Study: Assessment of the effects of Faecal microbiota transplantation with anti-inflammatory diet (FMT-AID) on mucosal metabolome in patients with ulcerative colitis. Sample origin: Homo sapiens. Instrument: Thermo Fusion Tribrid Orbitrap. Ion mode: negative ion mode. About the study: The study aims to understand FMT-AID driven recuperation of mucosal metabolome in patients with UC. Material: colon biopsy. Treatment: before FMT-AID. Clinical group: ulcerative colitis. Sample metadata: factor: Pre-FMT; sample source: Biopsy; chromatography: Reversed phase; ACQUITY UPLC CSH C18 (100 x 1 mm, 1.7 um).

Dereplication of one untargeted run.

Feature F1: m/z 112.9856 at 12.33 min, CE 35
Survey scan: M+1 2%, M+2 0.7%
51.9035 (12), 68.9951 (100, CF3- (loss of CO2)), 84.9900 (31, CF3O- (loss of CO)), 93.1011 (14), 98.9022 (12), 112.9847 (25, precursor)
Call: Ion formula C2F3O2-; adduct and structure open. Class: Carboxylic acids and derivatives.

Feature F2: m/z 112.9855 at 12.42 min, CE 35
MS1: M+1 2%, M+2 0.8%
58.0005 (13), 65.0197 (16), 68.9952 (100, CF3- (loss of CO2)), 84.9899 (27, CF3O- (loss of CO)), 112.9848 (37, precursor)
Call: Ion formula C2F3O2-; adduct and structure open. Class: Carboxylic acids and derivatives.

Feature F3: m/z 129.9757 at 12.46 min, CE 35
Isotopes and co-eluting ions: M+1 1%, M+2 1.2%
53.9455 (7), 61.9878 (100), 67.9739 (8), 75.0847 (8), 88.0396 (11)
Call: No confident match or formula.

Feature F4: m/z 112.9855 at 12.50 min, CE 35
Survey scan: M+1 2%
56.9055 (19), 68.9951 (100, CF3- (loss of CO2)), 76.0966 (25), 84.9900 (40, CF3O- (loss of CO)), 99.0057 (33), 112.9847 (48, precursor)
Call: Ion formula C2F3O2-; adduct and structure open.

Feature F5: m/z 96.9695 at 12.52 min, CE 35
78.9584 (100, O3P- (loss of H2O)), 79.9567 (65)
Call: Ion formula H2O4P-; adduct and structure open. Possibly formed in the source.

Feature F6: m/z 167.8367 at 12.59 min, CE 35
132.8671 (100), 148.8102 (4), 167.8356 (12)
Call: Unassigned.

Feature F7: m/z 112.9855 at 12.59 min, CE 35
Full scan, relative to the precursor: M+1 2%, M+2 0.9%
68.9952 (100, CF3- (loss of CO2)), 84.9900 (34, CF3O- (loss of CO)), 107.1121 (21), 112.9847 (29, precursor)
Call: Ion formula C2F3O2-; adduct and structure open. Class: Carboxylic acids and derivatives.

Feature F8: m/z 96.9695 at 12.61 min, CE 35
78.9585 (100, O3P- (loss of H2O)), 79.9568 (82)
Call: Ion formula H2O4P-; adduct and structure open. Possibly formed in the source.

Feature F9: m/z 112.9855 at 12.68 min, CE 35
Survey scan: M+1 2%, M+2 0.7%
55.0160 (18), 65.0725 (21), 68.9952 (100, CF3- (loss of CO2)), 73.0316 (18), 84.9900 (47, CF3O- (loss of CO))
Call: Ion formula C2F3O2-; adduct and structure open.

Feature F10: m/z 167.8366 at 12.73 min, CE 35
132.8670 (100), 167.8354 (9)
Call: No confident match or formula.

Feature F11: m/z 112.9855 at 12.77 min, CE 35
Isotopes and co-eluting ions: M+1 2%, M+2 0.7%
58.0561 (24), 68.9951 (100, CF3- (loss of CO2)), 84.9900 (49, CF3O- (loss of CO)), 112.9848 (42, precursor)
Call: Ion formula C2F3O2-; adduct and structure open. Class: Carboxylic acids and derivatives.

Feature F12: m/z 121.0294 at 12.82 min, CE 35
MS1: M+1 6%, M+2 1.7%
92.0260 (24, C6H4O-•), 93.0338 (9, C6H5O- (loss of CO)), 114.0051 (3), 117.0437 (3), 121.0287 (100, precursor)
Call: Likely formula C7H6O2 ([M-H]-, ion C7H5O2-).
Structure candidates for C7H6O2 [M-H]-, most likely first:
4-hydroxybenzaldehyde, O=Cc1ccc(O)cc1 0.34
3-Hydroxybenzaldehyde, O=Cc1cccc(O)c1 0.16
2-Hydroxybenzaldehyde, O=Cc1ccccc1O 0.13
none of these 0.37

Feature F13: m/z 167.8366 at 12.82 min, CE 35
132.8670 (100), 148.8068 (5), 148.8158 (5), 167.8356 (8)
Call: No annotation.

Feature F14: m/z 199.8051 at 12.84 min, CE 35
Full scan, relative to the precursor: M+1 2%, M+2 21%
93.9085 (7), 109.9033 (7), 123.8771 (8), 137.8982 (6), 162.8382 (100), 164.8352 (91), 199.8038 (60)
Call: No confident match or formula.

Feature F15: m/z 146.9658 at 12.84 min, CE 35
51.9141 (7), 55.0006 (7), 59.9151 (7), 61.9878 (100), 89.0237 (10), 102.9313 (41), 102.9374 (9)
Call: Unassigned.

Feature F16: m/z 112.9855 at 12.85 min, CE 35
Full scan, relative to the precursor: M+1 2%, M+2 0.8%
53.9737 (22), 68.9952 (100, CF3- (loss of CO2)), 74.9956 (19), 84.9900 (43, CF3O- (loss of CO)), 112.9848 (26, precursor)
Call: Ion formula C2F3O2-; adduct and structure open.

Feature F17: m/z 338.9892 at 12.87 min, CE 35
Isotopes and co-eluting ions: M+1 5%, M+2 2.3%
78.9584 (47, O3P-), 96.9690 (100, H2O4P-), 130.8878 (5), 158.9242 (5), 174.8775 (9), 176.9349 (6), 218.8668 (7), 241.0106 (15, C6H10O8P- (loss of H3PO4)), 338.9869 (13, precursor)
Call: Likely formula C6H14O12P2 ([M-H]-, ion C6H13O12P2-).
Structure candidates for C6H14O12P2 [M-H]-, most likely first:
Fosfructose, O=P(O)(O)OCC1OC(O)(COP(=O)(O)O)C(O)C1O 0.30
1,6-di-O-phosphono-fructose, O=C(COP(=O)(O)O)C(O)C(O)C(O)COP(=O)(O)O 0.14
Fructose 2,6-bisphosphate, O=P(O)(O)OCC1OC(CO)(OP(=O)(O)O)C(O)C1O 0.13
none of these 0.43

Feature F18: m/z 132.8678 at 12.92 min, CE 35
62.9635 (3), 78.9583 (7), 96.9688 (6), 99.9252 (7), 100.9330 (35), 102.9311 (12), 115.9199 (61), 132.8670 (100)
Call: No confident match or formula.

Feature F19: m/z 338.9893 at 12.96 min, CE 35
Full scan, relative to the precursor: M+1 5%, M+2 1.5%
78.9584 (42, O3P-), 96.9689 (100, H2O4P-), 158.9244 (7), 174.8775 (4), 218.8671 (4), 241.0109 (14, C6H10O8P- (loss of H3PO4)), 338.9869 (12, precursor)
Call: Likely formula C6H14O12P2 ([M-H]-, ion C6H13O12P2-). Class: Organooxygen compounds.
Structure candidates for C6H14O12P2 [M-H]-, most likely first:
Fosfructose, O=P(O)(O)OCC1OC(O)(COP(=O)(O)O)C(O)C1O 0.30
1,6-di-O-phosphono-fructose, O=C(COP(=O)(O)O)C(O)C(O)C(O)COP(=O)(O)O 0.14
Fructose 2,6-bisphosphate, O=P(O)(O)OCC1OC(CO)(OP(=O)(O)O)C(O)C1O 0.13
none of these 0.43

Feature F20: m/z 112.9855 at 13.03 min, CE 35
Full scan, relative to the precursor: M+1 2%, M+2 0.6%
68.9952 (100, CF3- (loss of CO2)), 84.9899 (32, CF3O- (loss of CO)), 106.9205 (15), 112.9848 (23, precursor)
Call: Ion formula C2F3O2-; adduct and structure open.

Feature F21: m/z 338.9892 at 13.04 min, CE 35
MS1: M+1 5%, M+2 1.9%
78.9584 (47, O3P-), 96.9689 (100, H2O4P-), 158.9242 (6), 176.9348 (4), 241.0109 (15, C6H10O8P- (loss of H3PO4)), 338.9871 (15, precursor)
Call: Likely formula C6H14O12P2 ([M-H]-, ion C6H13O12P2-). Class: Organooxygen compounds.
Structure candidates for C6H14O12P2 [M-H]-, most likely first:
Fosfructose, O=P(O)(O)OCC1OC(O)(COP(=O)(O)O)C(O)C1O 0.30
1,6-di-O-phosphono-fructose, O=C(COP(=O)(O)O)C(O)C(O)C(O)COP(=O)(O)O 0.14
Fructose 2,6-bisphosphate, O=P(O)(O)OCC1OC(CO)(OP(=O)(O)O)C(O)C1O 0.13
none of these 0.43

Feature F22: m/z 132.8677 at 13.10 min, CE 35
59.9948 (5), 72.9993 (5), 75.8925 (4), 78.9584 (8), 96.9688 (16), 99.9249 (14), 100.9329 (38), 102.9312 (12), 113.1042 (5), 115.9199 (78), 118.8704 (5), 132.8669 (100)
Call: No confident match or formula.

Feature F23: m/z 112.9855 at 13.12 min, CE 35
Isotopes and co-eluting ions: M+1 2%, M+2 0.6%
68.9952 (100, CF3- (loss of CO2)), 82.8680 (12), 84.9901 (22, CF3O- (loss of CO)), 112.9850 (19, precursor)
Call: Ion formula C2F3O2-; adduct and structure open. Class: Carboxylic acids and derivatives.

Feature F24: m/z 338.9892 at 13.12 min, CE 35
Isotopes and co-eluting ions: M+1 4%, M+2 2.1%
78.9584 (46, O3P-), 96.9690 (100, H2O4P-), 158.9244 (7), 176.9346 (6), 241.0105 (13, C6H10O8P- (loss of H3PO4)), 338.9874 (12, precursor)
Call: Likely formula C6H14O12P2 ([M-H]-, ion C6H13O12P2-). Class: Organooxygen compounds.
Structure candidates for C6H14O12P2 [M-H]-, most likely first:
Fosfructose, O=P(O)(O)OCC1OC(O)(COP(=O)(O)O)C(O)C1O 0.30
1,6-di-O-phosphono-fructose, O=C(COP(=O)(O)O)C(O)C(O)C(O)COP(=O)(O)O 0.14
Fructose 2,6-bisphosphate, O=P(O)(O)OCC1OC(CO)(OP(=O)(O)O)C(O)C1O 0.13
none of these 0.43

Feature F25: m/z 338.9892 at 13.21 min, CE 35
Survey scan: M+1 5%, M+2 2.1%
78.9584 (44, O3P-), 96.9690 (100, H2O4P-), 158.9246 (9), 176.9348 (6), 241.0107 (12, C6H10O8P- (loss of H3PO4)), 338.9868 (13, precursor)
Call: Likely formula C6H14O12P2 ([M-H]-, ion C6H13O12P2-). Class: Organooxygen compounds.
Structure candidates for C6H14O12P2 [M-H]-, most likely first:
Fosfructose, O=P(O)(O)OCC1OC(O)(COP(=O)(O)O)C(O)C1O 0.30
1,6-di-O-phosphono-fructose, O=C(COP(=O)(O)O)C(O)C(O)C(O)COP(=O)(O)O 0.14
Fructose 2,6-bisphosphate, O=P(O)(O)OCC1OC(CO)(OP(=O)(O)O)C(O)C1O 0.13
none of these 0.43

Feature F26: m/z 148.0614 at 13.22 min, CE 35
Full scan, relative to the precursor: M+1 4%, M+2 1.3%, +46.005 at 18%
67.0703 (16), 70.0291 (68, C3H4NO- (loss of C2H6O3)), 120.0659 (100, C4H10NO3- (loss of CO)), 129.0961 (18), 130.0496 (20, C5H8NO3- (loss of H2O))
Call: Ion formula probably C5H10NO4-.
Structure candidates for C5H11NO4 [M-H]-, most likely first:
N-[1,3-dihydroxy-2-(hydroxymethyl)propan-2-yl]formamide, O=CNC(CO)(CO)CO 0.24
N-(2,3,4-trihydroxybutyl)formamide, O=CNCC(O)C(O)CO 0.10
N-(1,3,4-trihydroxybutan-2-yl)formamide, O=CNC(CO)C(O)CO 0.04
none of these 0.62

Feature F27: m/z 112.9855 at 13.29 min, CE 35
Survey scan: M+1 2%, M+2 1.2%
50.8982 (17), 68.0677 (18), 68.9952 (100, CF3- (loss of CO2)), 84.9900 (26, CF3O- (loss of CO)), 108.9014 (17), 112.9847 (19, precursor)
Call: Ion formula C2F3O2-; adduct and structure open. Class: Carboxylic acids and derivatives.

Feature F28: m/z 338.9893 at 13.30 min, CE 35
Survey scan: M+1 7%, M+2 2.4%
78.9584 (48, O3P-), 96.9690 (100, H2O4P-), 158.9244 (8), 176.9347 (5), 241.0109 (13, C6H10O8P- (loss of H3PO4)), 338.9868 (15, precursor)
Call: Likely formula C6H14O12P2 ([M-H]-, ion C6H13O12P2-). Class: Organooxygen compounds.
Structure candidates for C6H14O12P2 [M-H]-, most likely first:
Fosfructose, O=P(O)(O)OCC1OC(O)(COP(=O)(O)O)C(O)C1O 0.30
1,6-di-O-phosphono-fructose, O=C(COP(=O)(O)O)C(O)C(O)C(O)COP(=O)(O)O 0.14
Fructose 2,6-bisphosphate, O=P(O)(O)OCC1OC(CO)(OP(=O)(O)O)C(O)C1O 0.13
none of these 0.43

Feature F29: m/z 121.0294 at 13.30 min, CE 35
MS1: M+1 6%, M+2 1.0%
69.9272 (3), 82.0778 (3), 91.1140 (3), 92.0262 (28, C6H4O-•), 93.0340 (6, C6H5O- (loss of CO)), 99.8920 (3), 121.0287 (100, precursor)
Call: Likely formula C7H6O2 ([M-H]-, ion C7H5O2-). Class: Organooxygen compounds.
Structure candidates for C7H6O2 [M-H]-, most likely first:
4-hydroxybenzaldehyde, O=Cc1ccc(O)cc1 0.31
3-Hydroxybenzaldehyde, O=Cc1cccc(O)c1 0.15
5-(hydroxymethylidene)cyclopenta-1,3-diene-1-carbaldehyde, O=CC1=CC=CC1=CO 0.03
none of these 0.51
